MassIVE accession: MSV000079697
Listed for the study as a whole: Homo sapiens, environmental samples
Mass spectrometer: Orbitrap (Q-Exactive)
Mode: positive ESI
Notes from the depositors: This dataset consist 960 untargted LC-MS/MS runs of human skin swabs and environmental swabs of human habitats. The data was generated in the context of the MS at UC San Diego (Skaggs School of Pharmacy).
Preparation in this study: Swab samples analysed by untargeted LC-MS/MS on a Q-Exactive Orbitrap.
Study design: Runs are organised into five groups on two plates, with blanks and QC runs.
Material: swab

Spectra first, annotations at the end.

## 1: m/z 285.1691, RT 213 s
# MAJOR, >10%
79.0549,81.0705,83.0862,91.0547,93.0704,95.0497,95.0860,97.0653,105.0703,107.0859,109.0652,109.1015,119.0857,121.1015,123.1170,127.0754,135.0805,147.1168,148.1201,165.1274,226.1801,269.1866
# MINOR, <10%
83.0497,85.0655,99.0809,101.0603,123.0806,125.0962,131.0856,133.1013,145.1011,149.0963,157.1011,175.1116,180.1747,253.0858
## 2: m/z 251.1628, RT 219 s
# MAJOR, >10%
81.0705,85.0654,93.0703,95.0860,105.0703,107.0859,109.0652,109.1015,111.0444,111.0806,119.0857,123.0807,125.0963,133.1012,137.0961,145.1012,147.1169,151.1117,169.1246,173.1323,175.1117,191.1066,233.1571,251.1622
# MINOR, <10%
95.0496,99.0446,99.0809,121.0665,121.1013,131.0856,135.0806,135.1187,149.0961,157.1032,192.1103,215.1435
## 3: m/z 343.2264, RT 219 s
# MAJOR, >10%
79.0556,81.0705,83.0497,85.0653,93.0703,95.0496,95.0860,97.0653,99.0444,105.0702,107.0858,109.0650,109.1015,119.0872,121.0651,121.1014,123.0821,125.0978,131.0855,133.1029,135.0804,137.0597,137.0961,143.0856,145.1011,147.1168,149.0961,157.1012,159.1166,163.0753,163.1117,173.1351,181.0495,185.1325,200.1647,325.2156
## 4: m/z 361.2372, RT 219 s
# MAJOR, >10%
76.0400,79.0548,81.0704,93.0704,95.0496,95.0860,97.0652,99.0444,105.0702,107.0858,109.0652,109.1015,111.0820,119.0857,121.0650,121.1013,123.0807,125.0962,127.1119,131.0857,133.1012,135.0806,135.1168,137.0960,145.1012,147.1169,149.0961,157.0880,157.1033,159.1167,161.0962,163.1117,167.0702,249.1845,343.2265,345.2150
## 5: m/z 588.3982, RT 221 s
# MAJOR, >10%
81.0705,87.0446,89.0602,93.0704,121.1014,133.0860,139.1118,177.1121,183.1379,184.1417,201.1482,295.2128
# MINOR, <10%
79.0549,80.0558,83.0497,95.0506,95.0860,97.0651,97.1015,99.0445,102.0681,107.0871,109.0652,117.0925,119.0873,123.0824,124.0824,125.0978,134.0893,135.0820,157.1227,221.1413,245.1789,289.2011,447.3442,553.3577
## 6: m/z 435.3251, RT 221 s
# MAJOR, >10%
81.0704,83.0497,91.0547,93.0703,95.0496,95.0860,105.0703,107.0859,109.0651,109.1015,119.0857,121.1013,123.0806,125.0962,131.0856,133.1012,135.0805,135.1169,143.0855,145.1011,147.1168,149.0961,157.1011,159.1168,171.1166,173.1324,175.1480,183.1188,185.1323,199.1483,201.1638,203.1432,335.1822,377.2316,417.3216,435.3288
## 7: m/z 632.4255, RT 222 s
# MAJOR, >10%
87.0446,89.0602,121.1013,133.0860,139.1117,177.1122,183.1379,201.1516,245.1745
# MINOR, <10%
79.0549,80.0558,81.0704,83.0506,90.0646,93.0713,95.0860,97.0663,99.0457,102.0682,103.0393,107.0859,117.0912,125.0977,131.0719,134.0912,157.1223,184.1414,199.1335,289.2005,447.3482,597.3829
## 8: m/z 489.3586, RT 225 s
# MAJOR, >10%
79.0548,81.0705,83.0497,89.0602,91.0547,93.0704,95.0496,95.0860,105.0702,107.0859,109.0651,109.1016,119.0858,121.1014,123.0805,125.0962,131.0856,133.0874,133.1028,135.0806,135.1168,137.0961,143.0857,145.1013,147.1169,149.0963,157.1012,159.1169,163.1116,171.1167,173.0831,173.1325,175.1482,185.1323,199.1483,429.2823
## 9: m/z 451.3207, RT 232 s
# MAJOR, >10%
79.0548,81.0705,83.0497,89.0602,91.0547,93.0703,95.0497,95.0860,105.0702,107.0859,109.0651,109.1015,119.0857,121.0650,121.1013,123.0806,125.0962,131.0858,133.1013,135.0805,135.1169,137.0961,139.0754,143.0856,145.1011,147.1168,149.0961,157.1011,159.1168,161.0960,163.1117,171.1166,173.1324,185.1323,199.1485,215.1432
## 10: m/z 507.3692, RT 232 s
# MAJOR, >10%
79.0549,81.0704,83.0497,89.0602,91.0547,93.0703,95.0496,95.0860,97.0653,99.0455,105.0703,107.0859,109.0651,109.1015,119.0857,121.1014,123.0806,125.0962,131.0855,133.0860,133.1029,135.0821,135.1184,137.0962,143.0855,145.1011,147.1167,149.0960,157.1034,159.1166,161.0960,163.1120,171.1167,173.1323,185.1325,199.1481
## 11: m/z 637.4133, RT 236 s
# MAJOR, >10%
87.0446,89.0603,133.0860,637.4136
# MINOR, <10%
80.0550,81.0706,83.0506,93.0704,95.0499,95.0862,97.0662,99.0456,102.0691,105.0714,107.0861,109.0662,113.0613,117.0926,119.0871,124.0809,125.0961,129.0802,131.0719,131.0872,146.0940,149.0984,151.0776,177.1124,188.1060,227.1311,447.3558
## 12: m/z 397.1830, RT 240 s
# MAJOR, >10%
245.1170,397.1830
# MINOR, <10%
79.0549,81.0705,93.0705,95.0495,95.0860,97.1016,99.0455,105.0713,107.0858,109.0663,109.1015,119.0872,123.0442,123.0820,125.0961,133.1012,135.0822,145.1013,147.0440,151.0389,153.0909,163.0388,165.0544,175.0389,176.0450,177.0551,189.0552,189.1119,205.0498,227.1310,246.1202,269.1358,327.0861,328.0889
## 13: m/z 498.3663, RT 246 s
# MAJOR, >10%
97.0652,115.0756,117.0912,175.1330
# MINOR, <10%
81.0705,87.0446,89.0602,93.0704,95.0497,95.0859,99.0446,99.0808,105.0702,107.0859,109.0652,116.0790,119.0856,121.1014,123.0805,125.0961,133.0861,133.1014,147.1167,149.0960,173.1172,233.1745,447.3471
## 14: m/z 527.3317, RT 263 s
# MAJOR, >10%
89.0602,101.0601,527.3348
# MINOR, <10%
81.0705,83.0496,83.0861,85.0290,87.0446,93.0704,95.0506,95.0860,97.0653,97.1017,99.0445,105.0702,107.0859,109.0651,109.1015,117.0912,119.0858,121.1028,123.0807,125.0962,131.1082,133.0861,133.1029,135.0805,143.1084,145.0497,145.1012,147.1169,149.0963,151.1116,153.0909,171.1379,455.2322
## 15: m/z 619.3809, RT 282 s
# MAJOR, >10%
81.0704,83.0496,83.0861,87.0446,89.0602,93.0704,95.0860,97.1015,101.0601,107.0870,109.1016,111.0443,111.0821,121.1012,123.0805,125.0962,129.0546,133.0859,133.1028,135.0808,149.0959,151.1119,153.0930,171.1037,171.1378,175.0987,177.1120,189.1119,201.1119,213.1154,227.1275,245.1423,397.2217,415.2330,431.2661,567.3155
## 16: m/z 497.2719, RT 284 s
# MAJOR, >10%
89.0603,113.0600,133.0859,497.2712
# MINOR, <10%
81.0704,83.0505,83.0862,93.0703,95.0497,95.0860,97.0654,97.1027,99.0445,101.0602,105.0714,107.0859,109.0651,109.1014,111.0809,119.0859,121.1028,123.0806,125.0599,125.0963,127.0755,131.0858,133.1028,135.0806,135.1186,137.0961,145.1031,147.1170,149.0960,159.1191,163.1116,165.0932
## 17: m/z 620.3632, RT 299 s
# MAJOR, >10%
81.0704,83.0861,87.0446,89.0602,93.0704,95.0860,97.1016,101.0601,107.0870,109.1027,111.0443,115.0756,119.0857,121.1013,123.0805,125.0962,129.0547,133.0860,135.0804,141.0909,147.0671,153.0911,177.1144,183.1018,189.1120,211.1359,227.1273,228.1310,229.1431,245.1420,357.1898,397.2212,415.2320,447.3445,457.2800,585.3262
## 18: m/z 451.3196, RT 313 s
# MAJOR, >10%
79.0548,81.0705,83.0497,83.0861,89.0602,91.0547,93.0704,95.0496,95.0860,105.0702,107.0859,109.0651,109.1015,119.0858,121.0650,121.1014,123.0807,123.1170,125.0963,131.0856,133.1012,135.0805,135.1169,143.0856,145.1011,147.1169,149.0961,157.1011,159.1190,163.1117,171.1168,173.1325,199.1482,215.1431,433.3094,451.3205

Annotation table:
1 (285.1691): Assigned ions: 165.1274 C11H17O+, 147.1168 C11H15+, 123.1170 C9H15+, 81.0705 C6H9+. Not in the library, but it fragments like FA 12:2;O2 offset by +56.0262 = +C3H4O. That gives C15H24O5 ([M+H]+). The link is tentative.
2 (251.1628): Unassigned.
3 (343.2264): Composition C22H31O3+; not identified further.
4 (361.2372): Fragments: 167.0702 C9H11O3+, 107.0858 C8H11+. Composition C22H33O4+; not identified further.
5 (588.3982): Likely formula C27H54O12 ([M+NH4]+, ion C27H58NO12+).
6 (435.3251): Composition C30H43O2+; not identified further. Class: Prenol lipids.
7 (632.4255): Likely formula C29H58O13 ([M+NH4]+, ion C29H62NO13+).
8 (489.3586): Level 3: related to the [M+H]+ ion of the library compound, CC(C(O)C=CC(C)(C)O)C1CCC2(C)C3C(=O)C=C4C(CCC(O)C4(C)C)C3(C)CCC12C, with +O (+15.9949 Da). Ion C30H49O5+, neutral C30H48O5. Likely change: an extra oxygen (hydroxylated or oxidized form). Treat the relationship as a lead only.
9 (451.3207): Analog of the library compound (CC1(C(=O)O)CCC2(C)CCC3(C)C(=C2C1)CC(=O)C1C2(C)CCC(=O)C(C)(C)C2CCC13C); mass difference -18.0106, -H2O. That gives C30H43O3+. Treat the relationship as a lead only.
10 (507.3692): Fragments: 119.0857 C9H11+, 107.0859 C8H11+, 93.0703 C7H9+. Composition C30H51O6+; not identified further.
11 (637.4133): Likely formula C30H62O12 ([M+Na]+, ion C30H62NaO12+). Class: Organooxygen compounds. This ion alone may not settle the call.
12 (397.1830): Likely formula C18H30O8 ([M+Na]+, ion C18H30NaO8+). This ion alone may not settle the call.
13 (498.3663): Likely formula C24H48O9 ([M+NH4]+, ion C24H52NO9+).
14 (527.3317): Likely formula C30H48O6 ([M+Na]+, ion C30H48NaO6+).
15 (619.3809): Composition C30H55N2O11+; not identified further. This ion alone may not settle the call.
16 (497.2719): Likely formula C24H42O9 ([M+Na]+, ion C24H42NaO9+). This ion alone may not settle the call.
17 (620.3632): Main product ions: 227.1273 C12H19O4+, 115.0756 C6H11O2+, 89.0602 C4H9O2+. Composition C30H54NO12+; not identified further.
18 (451.3196): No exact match. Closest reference: a known compound, CC1(C(=O)O)CCC2(C)CCC3(C)C(=C2C1)CC(=O)C1C2(C)CCC(=O)C(C)(C)C2CCC13C ([M+H]+ 469.3312), shifted by -18.0106 (-H2O). That gives C30H43O3+. Likely change: water lost: an anhydro form, or an in-source dehydration ion of the same compound. The link is tentative.
